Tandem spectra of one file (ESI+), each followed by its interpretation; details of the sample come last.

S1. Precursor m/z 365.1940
Vs (over 50%) at m/z 365.194 [C18H30NaO6+ (precursor)].
M (5 to 20%) at m/z 307.152 [C15H24NaO5+ (C3H6O lost)] 347.184 [C18H28NaO5+ (H2O lost)].
W (up to 5%) at m/z 289.141 [C15H22NaO4+ (C3H8O2 lost)] 301.144 329.175 249.110 [C12H18NaO4+] 99.044 [C5H7O2+] 347.148 319.155.
Interpretation: Likely formula C18H30O6 ([M+Na]+, ion C18H30NaO6+). Observed at 350 s.

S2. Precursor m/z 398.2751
Vs (over 50%) at m/z 87.044 [C4H7O2+].
S (20 to 50%) at m/z 175.097 [C8H15O4+] 263.149.
M (5 to 20%) at m/z 131.070 [C6H11O3+].
W (up to 5%) at m/z 89.060 [C4H9O2+] 157.086 [C8H13O3+] 133.086 239.149 363.144 113.060.
Interpretation: Likely formula C18H36O8 ([M+NH4]+, ion C18H40NO8+). Observed at 350 s.

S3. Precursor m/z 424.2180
Vs (over 50%) at m/z 173.081 [C8H13O4+] 155.070 [C8H11O3+] 389.181 [C18H29O9+ (H2O + NH3 lost)] 217.107 [C10H17O5+].
S (20 to 50%) at m/z 261.134 [C12H21O6+].
M (5 to 20%) at m/z 111.044 [C6H7O2+] 345.155 [C16H25O8+ (C2H9NO2 lost)] 129.055 [C6H9O3+] 83.049 [C5H7O+].
W (up to 5%) at m/z 199.096 [C10H15O4+].
Interpretation: Likely formula C18H30O10 ([M+NH4]+, ion C18H34NO10+). Class: Carboxylic acids and derivatives. Observed at 352 s.
Chance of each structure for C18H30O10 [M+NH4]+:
O=C(O)CCCCC(=O)OCCOCCOCCOC(=O)CCCCC(=O)O (30%)
O=C(CCCCC(=O)OCCOC(=O)CCCCC(=O)OCCO)OCCO (5%)
O=C(O)CCCCC(=O)OCCOCCOC(=O)CCCCC(=O)OCCO (in silico) (3%)
something else (62%)

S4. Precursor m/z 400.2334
Vs (over 50%) at m/z 347.186 [C20H27O5+ (2 H2O + NH3 lost)].
S (20 to 50%) at m/z 365.196 [C20H29O6+ (H2O + NH3 lost)] 233.117.
M (5 to 20%) at m/z 329.175 [C20H25O4+ (H9NO3 lost)] 311.164 [C20H23O3+ (H11NO4 lost)] 89.060 [C4H9O2+] 99.044 [C5H7O2+] 307.154 [C17H23O5+ (C3H11NO2 lost)] 283.169 [C19H23O2+] 301.180 [C19H25O3+ (CH9NO4 lost)].
Interpretation: Likely formula C20H30O7 ([M+NH4]+, ion C20H34NO7+). Observed at 353 s.

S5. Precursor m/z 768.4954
Vs (over 50%) at m/z 89.060 [C4H9O2+] 133.086 [C6H13O3+].
S (20 to 50%) at m/z 87.044 [C4H7O2+].
M (5 to 20%) at m/z 99.081 [C6H11O+] 177.112 [C8H17O4+] 143.107 [C8H15O2+] 81.070 [C6H9+] 187.133 [C10H19O3+] 131.070 [C6H11O3+].
W (up to 5%) at m/z 113.096.
Interpretation: Likely formula C34H70O17 ([M+NH4]+, ion C34H74NO17+). Class: Organooxygen compounds. Observed at 353 s.
Chance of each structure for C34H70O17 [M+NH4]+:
CCC(CO)(COCCOCCOCCOCCOCCOCCOCCO)COCCOCCOCCOCCOCCOCCOCCO (in silico) (7%)
CCC(COCCOCCOCCOCCO)(COCCOCCOCCOCCOCCO)COCCOCCOCCOCCOCCO (in silico) (4%)
something else (89%)

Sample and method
Source given for the study: environmental samples
Instrument: Q Exactive
Run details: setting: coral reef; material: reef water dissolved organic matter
Dataset: Moorea2021 Diel PearlJam Recharge
MassIVE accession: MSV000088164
